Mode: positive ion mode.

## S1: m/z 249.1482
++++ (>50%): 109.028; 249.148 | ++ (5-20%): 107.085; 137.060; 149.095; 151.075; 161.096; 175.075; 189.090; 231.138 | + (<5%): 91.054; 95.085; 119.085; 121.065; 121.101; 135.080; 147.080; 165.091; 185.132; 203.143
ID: C15H21O3+; most likely C15H20O3 as [M+H]+. No structure assigned. Retention 4.2 min.
Peak formulas, by exact mass: 249.148 C15H21O3+ precursor | 231.138 C15H19O2+ (H2O lost) | 203.143 C14H19O+ (CH2O2 lost) | 189.090 C12H13O2+ (C3H8O lost) | 185.132 C14H17+ (CH2O2 + H2O lost) | 175.075 C11H11O2+ (C4H10O lost) | 165.091 C10H13O2+ (C5H8O lost) | 161.096 C11H13O+ (C4H8O2 lost) | 151.075 C9H11O2+ (C6H10O lost) | 149.095 C10H13O+ | 147.080 C10H11O+ | 137.060 C8H9O2+ | 135.080 C9H11O+ | 121.101 C9H13+ | 121.065 C8H9O+ | 119.085 C9H11+ | 109.028 C6H5O2+ | 107.085 C8H11+ | 95.085 C7H11+ | 91.054 C7H7+

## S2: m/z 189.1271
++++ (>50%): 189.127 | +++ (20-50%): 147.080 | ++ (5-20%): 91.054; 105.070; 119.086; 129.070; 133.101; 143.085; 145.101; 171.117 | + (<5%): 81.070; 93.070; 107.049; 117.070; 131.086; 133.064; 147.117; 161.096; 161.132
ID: Ion formula C13H17O+; adduct and structure open. Retention 4.6 min.
Peak formulas, by exact mass: 189.127 C13H17O+ precursor | 171.117 C13H15+ (H2O lost) | 161.132 C12H17+ (CO lost) | 161.096 C11H13O+ (C2H4 lost) | 147.117 C11H15+ (C2H2O lost) | 147.080 C10H11O+ (C3H6 lost) | 145.101 C11H13+ (C2H4O lost) | 143.085 C11H11+ (C2H6O lost) | 133.101 C10H13+ (C3H4O lost) | 133.064 C9H9O+ (C4H8 lost) | 131.086 C10H11+ (C3H6O lost) | 129.070 C10H9+ (C3H8O lost) | 119.086 C9H11+ (C4H6O lost) | 117.070 C9H9+ (C4H8O lost) | 107.049 C7H7O+ (C6H10 lost) | 105.070 C8H9+ (C5H8O lost) | 93.070 C7H9+ (C6H8O lost) | 91.054 C7H7+ (C6H10O lost) | 81.070 C6H9+

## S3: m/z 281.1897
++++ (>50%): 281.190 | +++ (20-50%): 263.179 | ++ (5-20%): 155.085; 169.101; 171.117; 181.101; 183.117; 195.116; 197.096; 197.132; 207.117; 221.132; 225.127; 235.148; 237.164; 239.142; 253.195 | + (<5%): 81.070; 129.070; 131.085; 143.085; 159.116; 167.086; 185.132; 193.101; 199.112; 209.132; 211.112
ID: Ion formula C20H25O+; adduct and structure open. Retention 4.5 min.
Peak formulas, by exact mass: 281.190 C20H25O+ precursor | 263.179 C20H23+ (H2O lost) | 253.195 C19H25+ (CO lost) | 239.142 C17H19O+ (C3H6 lost) | 237.164 C18H21+ (C2H4O lost) | 235.148 C18H19+ (C2H6O lost) | 225.127 C16H17O+ (C4H8 lost) | 221.132 C17H17+ (C3H8O lost) | 211.112 C15H15O+ (C5H10 lost) | 209.132 C16H17+ (C4H8O lost) | 207.117 C16H15+ (C4H10O lost) | 199.112 C14H15O+ (C6H10 lost) | 197.132 C15H17+ (C5H8O lost) | 197.096 C14H13O+ (C6H12 lost) | 195.116 C15H15+ (C5H10O lost) | 193.101 C15H13+ (C5H12O lost) | 185.132 C14H17+ (C6H8O lost) | 183.117 C14H15+ (C6H10O lost) | 181.101 C14H13+ | 171.117 C13H15+ | 169.101 C13H13+ | 167.086 C13H11+ | 159.116 C12H15+ | 155.085 C12H11+ | 143.085 C11H11+ | 131.085 C10H11+ | 129.070 C10H9+ | 81.070 C6H9+

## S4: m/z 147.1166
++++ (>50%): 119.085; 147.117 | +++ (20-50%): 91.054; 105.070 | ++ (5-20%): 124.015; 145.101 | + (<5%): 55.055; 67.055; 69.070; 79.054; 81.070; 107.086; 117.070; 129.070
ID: Ion formula C11H15+; adduct and structure open. Retention 4.2 min.
Peak formulas, by exact mass: 147.117 C11H15+ precursor | 119.085 C9H11+ (C2H4 lost) | 117.070 C9H9+ (C2H6 lost) | 107.086 C8H11+ (C3H4 lost) | 105.070 C8H9+ (C3H6 lost) | 91.054 C7H7+ (C4H8 lost) | 81.070 C6H9+ (C5H6 lost) | 79.054 C6H7+ (C5H8 lost) | 69.070 C5H9+ (C6H6 lost) | 67.055 C5H7+ (C6H8 lost) | 55.055 C4H7+ (C7H8 lost)

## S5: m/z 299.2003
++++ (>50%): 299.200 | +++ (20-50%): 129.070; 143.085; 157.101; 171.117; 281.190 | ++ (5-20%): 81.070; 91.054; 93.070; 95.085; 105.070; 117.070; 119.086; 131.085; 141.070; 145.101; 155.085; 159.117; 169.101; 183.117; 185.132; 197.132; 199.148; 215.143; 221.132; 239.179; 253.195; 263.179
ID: Ion formula C20H27O2+; adduct and structure open. Retention 4.4 min.
Peak formulas, by exact mass: 299.200 C20H27O2+ precursor | 281.190 C20H25O+ (H2O lost) | 263.179 C20H23+ (2 H2O lost) | 253.195 C19H25+ (CH2O2 lost) | 239.179 C18H23+ (C2H4O2 lost) | 221.132 C17H17+ (C3H10O2 lost) | 215.143 C15H19O+ (C5H8O lost) | 199.148 C15H19+ | 197.132 C15H17+ | 185.132 C14H17+ | 183.117 C14H15+ | 171.117 C13H15+ | 169.101 C13H13+ | 159.117 C12H15+ | 157.101 C12H13+ | 155.085 C12H11+ | 145.101 C11H13+ | 143.085 C11H11+ | 141.070 C11H9+ | 131.085 C10H11+ | 129.070 C10H9+ | 119.086 C9H11+ | 117.070 C9H9+ | 105.070 C8H9+ | 95.085 C7H11+ | 93.070 C7H9+ | 91.054 C7H7+ | 81.070 C6H9+

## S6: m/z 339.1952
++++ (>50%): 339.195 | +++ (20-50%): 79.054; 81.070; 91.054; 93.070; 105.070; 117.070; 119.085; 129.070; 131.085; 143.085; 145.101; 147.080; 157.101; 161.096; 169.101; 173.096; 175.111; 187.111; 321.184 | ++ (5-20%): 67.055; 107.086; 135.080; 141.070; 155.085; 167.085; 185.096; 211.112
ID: Ion formula C22H27O3+; adduct and structure open. Retention 4.3 min.
Peak formulas, by exact mass: 339.195 C22H27O3+ precursor | 321.184 C22H25O2+ (H2O lost) | 211.112 C15H15O+ | 187.111 C13H15O+ | 185.096 C13H13O+ | 175.111 C12H15O+ | 173.096 C12H13O+ | 169.101 C13H13+ | 167.085 C13H11+ | 161.096 C11H13O+ | 157.101 C12H13+ | 155.085 C12H11+ | 147.080 C10H11O+ | 145.101 C11H13+ | 143.085 C11H11+ | 141.070 C11H9+ | 135.080 C9H11O+ | 131.085 C10H11+ | 129.070 C10H9+ | 119.085 C9H11+ | 117.070 C9H9+ | 107.086 C8H11+ | 105.070 C8H9+ | 93.070 C7H9+ | 91.054 C7H7+ | 81.070 C6H9+ | 79.054 C6H7+ | 67.055 C5H7+

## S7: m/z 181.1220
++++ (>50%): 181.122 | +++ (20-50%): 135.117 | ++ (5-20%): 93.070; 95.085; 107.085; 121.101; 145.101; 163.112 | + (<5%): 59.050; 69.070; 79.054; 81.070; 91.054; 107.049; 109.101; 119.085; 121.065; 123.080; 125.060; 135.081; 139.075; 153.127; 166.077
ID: Neutral formula C11H16O2 ([M+H]+); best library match Dihydroactinidiolide, SMILES CC1(C)CCCC2(C)OC(=O)C=C12. (Benzofurans). Retention 4.4 min.
Peak formulas, by exact mass: 181.122 C11H17O2+ precursor | 163.112 C11H15O+ (H2O lost) | 153.127 C10H17O+ (CO lost) | 145.101 C11H13+ (2 H2O lost) | 139.075 C8H11O2+ (C3H6 lost) | 135.117 C10H15+ (CH2O2 lost) | 125.060 C7H9O2+ (C4H8 lost) | 123.080 C8H11O+ (C3H6O lost) | 121.101 C9H13+ (C2H4O2 lost) | 121.065 C8H9O+ (C3H8O lost) | 119.085 C9H11+ (C2H6O2 lost) | 109.101 C8H13+ (C3H4O2 lost) | 107.085 C8H11+ (C3H6O2 lost) | 107.049 C7H7O+ (C4H10O lost) | 95.085 C7H11+ (C4H6O2 lost) | 93.070 C7H9+ (C4H8O2 lost) | 91.054 C7H7+ (C4H10O2 lost) | 81.070 C6H9+ | 79.054 C6H7+ | 69.070 C5H9+ | 59.050 C3H7O+

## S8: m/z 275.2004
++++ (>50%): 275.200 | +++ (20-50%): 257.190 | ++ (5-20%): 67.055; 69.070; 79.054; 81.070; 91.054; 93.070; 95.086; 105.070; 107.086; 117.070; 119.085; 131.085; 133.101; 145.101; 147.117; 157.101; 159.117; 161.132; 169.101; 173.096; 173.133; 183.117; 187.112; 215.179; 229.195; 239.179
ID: Ion formula C18H27O2+; adduct and structure open. Retention 4.5 min.
Peak formulas, by exact mass: 275.200 C18H27O2+ precursor | 257.190 C18H25O+ (H2O lost) | 239.179 C18H23+ (2 H2O lost) | 229.195 C17H25+ (CH2O2 lost) | 215.179 C16H23+ (C2H4O2 lost) | 187.112 C13H15O+ (C5H12O lost) | 173.133 C13H17+ | 173.096 C12H13O+ | 161.132 C12H17+ | 159.117 C12H15+ | 157.101 C12H13+ | 147.117 C11H15+ | 145.101 C11H13+ | 133.101 C10H13+ | 131.085 C10H11+ | 119.085 C9H11+ | 117.070 C9H9+ | 107.086 C8H11+ | 105.070 C8H9+ | 95.086 C7H11+ | 93.070 C7H9+ | 91.054 C7H7+ | 81.070 C6H9+ | 79.054 C6H7+ | 69.070 C5H9+ | 67.055 C5H7+

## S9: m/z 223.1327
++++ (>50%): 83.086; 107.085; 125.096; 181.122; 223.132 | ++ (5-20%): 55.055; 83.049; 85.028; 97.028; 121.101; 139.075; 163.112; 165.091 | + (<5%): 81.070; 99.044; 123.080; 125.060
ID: Ion formula C13H19O3+; adduct and structure open. Retention 4.5 min.
Peak formulas, by exact mass: 223.132 C13H19O3+ precursor | 181.122 C11H17O2+ (C2H2O lost) | 165.091 C10H13O2+ (C3H6O lost) | 163.112 C11H15O+ (C2H4O2 lost) | 139.075 C8H11O2+ (C5H8O lost) | 125.096 C8H13O+ (C5H6O2 lost) | 125.060 C7H9O2+ (C6H10O lost) | 123.080 C8H11O+ | 121.101 C9H13+ | 107.085 C8H11+ | 99.044 C5H7O2+ | 97.028 C5H5O2+ | 85.028 C4H5O2+ | 83.086 C6H11+ | 83.049 C5H7O+ | 81.070 C6H9+ | 55.055 C4H7+

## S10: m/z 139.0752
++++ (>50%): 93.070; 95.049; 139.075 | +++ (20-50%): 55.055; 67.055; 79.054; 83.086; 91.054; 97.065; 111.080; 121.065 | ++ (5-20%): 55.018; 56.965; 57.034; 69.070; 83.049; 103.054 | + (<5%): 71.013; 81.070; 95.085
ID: Ion formula C8H11O2+; adduct and structure open. Retention 4.6 min.
Peak formulas, by exact mass: 139.075 C8H11O2+ precursor | 121.065 C8H9O+ (H2O lost) | 111.080 C7H11O+ (CO lost) | 103.054 C8H7+ (2 H2O lost) | 97.065 C6H9O+ (C2H2O lost) | 95.085 C7H11+ (CO2 lost) | 95.049 C6H7O+ (C2H4O lost) | 93.070 C7H9+ (CH2O2 lost) | 91.054 C7H7+ (CH4O2 lost) | 83.086 C6H11+ (C2O2 lost) | 83.049 C5H7O+ (C3H4O lost) | 81.070 C6H9+ (C2H2O2 lost) | 79.054 C6H7+ (C2H4O2 lost) | 71.013 C3H3O2+ (C5H8 lost) | 69.070 C5H9+ (C3H2O2 lost) | 67.055 C5H7+ (C3H4O2 lost) | 57.034 C3H5O+ (C5H6O lost) | 55.055 C4H7+ (C4H4O2 lost) | 55.018 C3H3O+ (C5H8O lost)

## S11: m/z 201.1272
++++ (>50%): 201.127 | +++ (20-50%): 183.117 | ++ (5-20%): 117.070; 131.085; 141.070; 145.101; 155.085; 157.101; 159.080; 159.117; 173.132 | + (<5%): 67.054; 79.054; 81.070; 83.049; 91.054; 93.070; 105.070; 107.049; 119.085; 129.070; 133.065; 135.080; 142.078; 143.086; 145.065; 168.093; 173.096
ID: Ion formula C14H17O+; adduct and structure open. Retention 4.7 min.
Peak formulas, by exact mass: 201.127 C14H17O+ precursor | 183.117 C14H15+ (H2O lost) | 173.132 C13H17+ (CO lost) | 173.096 C12H13O+ (C2H4 lost) | 159.117 C12H15+ (C2H2O lost) | 159.080 C11H11O+ (C3H6 lost) | 157.101 C12H13+ (C2H4O lost) | 155.085 C12H11+ (C2H6O lost) | 145.101 C11H13+ (C3H4O lost) | 145.065 C10H9O+ (C4H8 lost) | 143.086 C11H11+ (C3H6O lost) | 141.070 C11H9+ (C3H8O lost) | 135.080 C9H11O+ (C5H6 lost) | 133.065 C9H9O+ (C5H8 lost) | 131.085 C10H11+ (C4H6O lost) | 129.070 C10H9+ (C4H8O lost) | 119.085 C9H11+ (C5H6O lost) | 117.070 C9H9+ (C5H8O lost) | 107.049 C7H7O+ (C7H10 lost) | 105.070 C8H9+ (C6H8O lost) | 93.070 C7H9+ | 91.054 C7H7+ | 83.049 C5H7O+ | 81.070 C6H9+ | 79.054 C6H7+ | 67.054 C5H7+

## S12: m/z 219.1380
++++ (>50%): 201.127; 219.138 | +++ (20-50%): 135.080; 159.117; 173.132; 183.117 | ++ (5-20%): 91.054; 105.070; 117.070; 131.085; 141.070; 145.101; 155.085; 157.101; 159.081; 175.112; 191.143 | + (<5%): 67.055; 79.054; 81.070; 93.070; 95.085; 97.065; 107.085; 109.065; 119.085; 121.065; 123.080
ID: Ion formula C14H19O2+; adduct and structure open. Retention 4.6 min.
Peak formulas, by exact mass: 219.138 C14H19O2+ precursor | 201.127 C14H17O+ (H2O lost) | 191.143 C13H19O+ (CO lost) | 183.117 C14H15+ (2 H2O lost) | 175.112 C12H15O+ (C2H4O lost) | 173.132 C13H17+ (CH2O2 lost) | 159.117 C12H15+ (C2H4O2 lost) | 159.081 C11H11O+ (C3H8O lost) | 157.101 C12H13+ (C2H6O2 lost) | 155.085 C12H11+ (C2H8O2 lost) | 145.101 C11H13+ (C3H6O2 lost) | 141.070 C11H9+ (C3H10O2 lost) | 135.080 C9H11O+ (C5H8O lost) | 131.085 C10H11+ (C4H8O2 lost) | 123.080 C8H11O+ (C6H8O lost) | 121.065 C8H9O+ (C6H10O lost) | 119.085 C9H11+ | 117.070 C9H9+ | 109.065 C7H9O+ | 107.085 C8H11+ | 105.070 C8H9+ | 97.065 C6H9O+ | 95.085 C7H11+ | 93.070 C7H9+ | 91.054 C7H7+ | 81.070 C6H9+ | 79.054 C6H7+ | 67.055 C5H7+

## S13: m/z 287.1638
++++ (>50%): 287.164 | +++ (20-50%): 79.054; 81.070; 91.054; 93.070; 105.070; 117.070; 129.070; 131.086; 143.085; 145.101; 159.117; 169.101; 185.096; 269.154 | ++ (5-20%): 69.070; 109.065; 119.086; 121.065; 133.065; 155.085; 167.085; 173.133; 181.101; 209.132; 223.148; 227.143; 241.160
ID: Ion formula C18H23O3+; adduct and structure open. Retention 4.5 min.
Peak formulas, by exact mass: 287.164 C18H23O3+ precursor | 269.154 C18H21O2+ (H2O lost) | 227.143 C16H19O+ (C2H4O2 lost) | 223.148 C17H19+ (CH2O2 + H2O lost) | 209.132 C16H17+ (C2H6O3 lost) | 185.096 C13H13O+ | 181.101 C14H13+ | 173.133 C13H17+ | 169.101 C13H13+ | 167.085 C13H11+ | 159.117 C12H15+ | 155.085 C12H11+ | 145.101 C11H13+ | 143.085 C11H11+ | 133.065 C9H9O+ | 131.086 C10H11+ | 129.070 C10H9+ | 121.065 C8H9O+ | 119.086 C9H11+ | 117.070 C9H9+ | 109.065 C7H9O+ | 105.070 C8H9+ | 93.070 C7H9+ | 91.054 C7H7+ | 81.070 C6H9+ | 79.054 C6H7+ | 69.070 C5H9+

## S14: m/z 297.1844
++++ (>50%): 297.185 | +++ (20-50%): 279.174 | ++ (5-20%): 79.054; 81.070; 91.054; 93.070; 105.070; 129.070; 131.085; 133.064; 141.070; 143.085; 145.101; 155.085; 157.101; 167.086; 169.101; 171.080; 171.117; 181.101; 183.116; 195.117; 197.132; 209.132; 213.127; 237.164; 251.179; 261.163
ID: Ion formula C20H25O2+; adduct and structure open. Retention 4.3 min.
Peak formulas, by exact mass: 297.185 C20H25O2+ precursor | 279.174 C20H23O+ (H2O lost) | 261.163 C20H21+ (2 H2O lost) | 251.179 C19H23+ (CH2O2 lost) | 237.164 C18H21+ (C2H4O2 lost) | 213.127 C15H17O+ (C5H8O lost) | 209.132 C16H17+ (C4H8O2 lost) | 197.132 C15H17+ | 195.117 C15H15+ | 183.116 C14H15+ | 181.101 C14H13+ | 171.117 C13H15+ | 171.080 C12H11O+ | 169.101 C13H13+ | 167.086 C13H11+ | 157.101 C12H13+ | 155.085 C12H11+ | 145.101 C11H13+ | 143.085 C11H11+ | 141.070 C11H9+ | 133.064 C9H9O+ | 131.085 C10H11+ | 129.070 C10H9+ | 105.070 C8H9+ | 93.070 C7H9+ | 91.054 C7H7+ | 81.070 C6H9+ | 79.054 C6H7+

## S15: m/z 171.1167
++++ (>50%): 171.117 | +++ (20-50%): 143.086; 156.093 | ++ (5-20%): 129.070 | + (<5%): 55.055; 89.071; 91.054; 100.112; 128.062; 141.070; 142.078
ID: Ion formula C13H15+; adduct and structure open. Retention 4.2 min.
Peak formulas, by exact mass: 171.117 C13H15+ precursor | 156.093 C12H12+• | 143.086 C11H11+ (C2H4 lost) | 141.070 C11H9+ (C2H6 lost) | 129.070 C10H9+ (C3H6 lost) | 91.054 C7H7+ (C6H8 lost) | 55.055 C4H7+

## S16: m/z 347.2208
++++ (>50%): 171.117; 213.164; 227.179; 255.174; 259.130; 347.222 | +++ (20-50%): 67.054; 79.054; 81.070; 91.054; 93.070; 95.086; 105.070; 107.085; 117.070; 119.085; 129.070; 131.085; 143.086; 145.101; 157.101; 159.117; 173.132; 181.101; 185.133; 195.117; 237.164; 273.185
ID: Ion formula C21H31O4+; adduct and structure open. Retention 4.4 min.
Peak formulas, by exact mass: 347.222 C21H31O4+ precursor | 273.185 C18H25O2+ (C3H6O2 lost) | 255.174 C18H23O+ (C3H8O3 lost) | 237.164 C18H21+ | 227.179 C17H23+ | 213.164 C16H21+ | 185.133 C14H17+ | 181.101 C14H13+ | 173.132 C13H17+ | 171.117 C13H15+ | 159.117 C12H15+ | 157.101 C12H13+ | 145.101 C11H13+ | 143.086 C11H11+ | 131.085 C10H11+ | 129.070 C10H9+ | 119.085 C9H11+ | 117.070 C9H9+ | 107.085 C8H11+ | 105.070 C8H9+ | 95.086 C7H11+ | 93.070 C7H9+ | 91.054 C7H7+ | 81.070 C6H9+ | 79.054 C6H7+ | 67.054 C5H7+

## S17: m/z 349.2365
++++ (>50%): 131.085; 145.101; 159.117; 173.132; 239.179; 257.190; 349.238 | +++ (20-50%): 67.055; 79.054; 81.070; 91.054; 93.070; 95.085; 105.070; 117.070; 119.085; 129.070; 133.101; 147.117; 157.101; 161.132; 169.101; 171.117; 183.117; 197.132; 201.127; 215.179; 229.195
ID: Ion formula C21H33O4+; adduct and structure open. Retention 4.5 min.
Peak formulas, by exact mass: 349.238 C21H33O4+ precursor | 257.190 C18H25O+ (C3H8O3 lost) | 239.179 C18H23+ | 229.195 C17H25+ | 215.179 C16H23+ | 201.127 C14H17O+ | 183.117 C14H15+ | 173.132 C13H17+ | 171.117 C13H15+ | 169.101 C13H13+ | 161.132 C12H17+ | 159.117 C12H15+ | 157.101 C12H13+ | 147.117 C11H15+ | 145.101 C11H13+ | 133.101 C10H13+ | 131.085 C10H11+ | 129.070 C10H9+ | 119.085 C9H11+ | 117.070 C9H9+ | 105.070 C8H9+ | 95.085 C7H11+ | 93.070 C7H9+ | 91.054 C7H7+ | 81.070 C6H9+ | 79.054 C6H7+ | 67.055 C5H7+

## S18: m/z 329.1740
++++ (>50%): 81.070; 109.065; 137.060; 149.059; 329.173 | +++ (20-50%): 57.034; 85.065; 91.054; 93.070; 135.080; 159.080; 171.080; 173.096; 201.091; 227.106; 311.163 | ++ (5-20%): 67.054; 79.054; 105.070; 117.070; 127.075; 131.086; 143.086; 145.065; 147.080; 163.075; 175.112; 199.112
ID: Ion formula C20H25O4+; adduct and structure open. Retention 4.4 min.
Peak formulas, by exact mass: 329.173 C20H25O4+ precursor | 311.163 C20H23O3+ (H2O lost) | 227.106 C15H15O2+ | 201.091 C13H13O2+ | 199.112 C14H15O+ | 175.112 C12H15O+ | 173.096 C12H13O+ | 171.080 C12H11O+ | 163.075 C10H11O2+ | 159.080 C11H11O+ | 149.059 C9H9O2+ | 147.080 C10H11O+ | 145.065 C10H9O+ | 143.086 C11H11+ | 137.060 C8H9O2+ | 135.080 C9H11O+ | 131.086 C10H11+ | 127.075 C7H11O2+ | 117.070 C9H9+ | 109.065 C7H9O+ | 105.070 C8H9+ | 93.070 C7H9+ | 91.054 C7H7+ | 85.065 C5H9O+ | 81.070 C6H9+ | 79.054 C6H7+ | 67.054 C5H7+ | 57.034 C3H5O+

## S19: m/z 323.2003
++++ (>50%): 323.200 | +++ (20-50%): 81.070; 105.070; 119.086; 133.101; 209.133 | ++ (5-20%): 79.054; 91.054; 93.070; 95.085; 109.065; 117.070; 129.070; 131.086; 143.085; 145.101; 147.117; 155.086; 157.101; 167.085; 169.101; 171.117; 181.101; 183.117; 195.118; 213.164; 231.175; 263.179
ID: Ion formula C22H27O2+; adduct and structure open. Retention 4.6 min.
Peak formulas, by exact mass: 323.200 C22H27O2+ precursor | 263.179 C20H23+ (C2H4O2 lost) | 231.175 C16H23O+ (C6H4O lost) | 213.164 C16H21+ | 209.133 C16H17+ | 195.118 C15H15+ | 183.117 C14H15+ | 181.101 C14H13+ | 171.117 C13H15+ | 169.101 C13H13+ | 167.085 C13H11+ | 157.101 C12H13+ | 155.086 C12H11+ | 147.117 C11H15+ | 145.101 C11H13+ | 143.085 C11H11+ | 133.101 C10H13+ | 131.086 C10H11+ | 129.070 C10H9+ | 119.086 C9H11+ | 117.070 C9H9+ | 109.065 C7H9O+ | 105.070 C8H9+ | 95.085 C7H11+ | 93.070 C7H9+ | 91.054 C7H7+ | 81.070 C6H9+ | 79.054 C6H7+

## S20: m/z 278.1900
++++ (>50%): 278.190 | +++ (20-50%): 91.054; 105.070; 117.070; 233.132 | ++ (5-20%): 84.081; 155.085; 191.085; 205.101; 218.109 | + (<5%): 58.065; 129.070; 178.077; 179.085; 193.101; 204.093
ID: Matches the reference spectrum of Amitriptyline. Formula C20H23N, ion [M+H]+, structure CN(C)CCC=C1c2ccccc2CCc2ccccc21. Retention 4.4 min.
Peak formulas, by exact mass: 278.190 C20H24N+ precursor | 233.132 C18H17+ (C2H7N lost) | 218.109 C17H14+• | 205.101 C16H13+ (C4H11N lost) | 193.101 C15H13+ (C5H11N lost) | 191.085 C15H11+ (C5H13N lost) | 179.085 C14H11+ (C6H13N lost) | 155.085 C12H11+ | 129.070 C10H9+ | 117.070 C9H9+ | 105.070 C8H9+ | 91.054 C7H7+ benzyl/tropylium | 84.081 C5H10N+ | 58.065 C3H8N+ dimethyliminium

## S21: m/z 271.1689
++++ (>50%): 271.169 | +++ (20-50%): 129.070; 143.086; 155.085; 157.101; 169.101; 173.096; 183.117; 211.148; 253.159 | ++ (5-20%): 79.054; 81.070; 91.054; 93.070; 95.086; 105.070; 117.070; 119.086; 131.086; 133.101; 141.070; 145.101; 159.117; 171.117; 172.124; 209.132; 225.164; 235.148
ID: Ion formula C18H23O2+; adduct and structure open. Retention 4.5 min.
Peak formulas, by exact mass: 271.169 C18H23O2+ precursor | 253.159 C18H21O+ (H2O lost) | 235.148 C18H19+ (2 H2O lost) | 225.164 C17H21+ (CH2O2 lost) | 211.148 C16H19+ (C2H4O2 lost) | 209.132 C16H17+ (C2H6O2 lost) | 183.117 C14H15+ (C4H8O2 lost) | 173.096 C12H13O+ (C6H10O lost) | 172.124 C13H16+• | 171.117 C13H15+ | 169.101 C13H13+ | 159.117 C12H15+ | 157.101 C12H13+ | 155.085 C12H11+ | 145.101 C11H13+ | 143.086 C11H11+ | 141.070 C11H9+ | 133.101 C10H13+ | 131.086 C10H11+ | 129.070 C10H9+ | 119.086 C9H11+ | 117.070 C9H9+ | 105.070 C8H9+ | 95.086 C7H11+ | 93.070 C7H9+ | 91.054 C7H7+ | 81.070 C6H9+ | 79.054 C6H7+

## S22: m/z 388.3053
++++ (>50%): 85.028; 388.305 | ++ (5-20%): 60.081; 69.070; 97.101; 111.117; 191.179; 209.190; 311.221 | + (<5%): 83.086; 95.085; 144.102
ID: acylcarnitine; CAR 14:0;O; C21H41NO5; [M+H]+. Retention 4.3 min.
Peak formulas, by exact mass: 388.305 C21H42NO5+ precursor | 311.221 C18H31O4+ (C3H11NO lost) | 209.190 C14H25O+ | 191.179 C14H23+ | 144.102 C7H14NO2+ | 111.117 C8H15+ | 97.101 C7H13+ | 95.085 C7H11+ | 85.028 C4H5O2+ | 83.086 C6H11+ | 69.070 C5H9+ | 60.081 C3H10N+

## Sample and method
Source given for the study: environmental samples
Mass spectrometer: Q Exactive
Study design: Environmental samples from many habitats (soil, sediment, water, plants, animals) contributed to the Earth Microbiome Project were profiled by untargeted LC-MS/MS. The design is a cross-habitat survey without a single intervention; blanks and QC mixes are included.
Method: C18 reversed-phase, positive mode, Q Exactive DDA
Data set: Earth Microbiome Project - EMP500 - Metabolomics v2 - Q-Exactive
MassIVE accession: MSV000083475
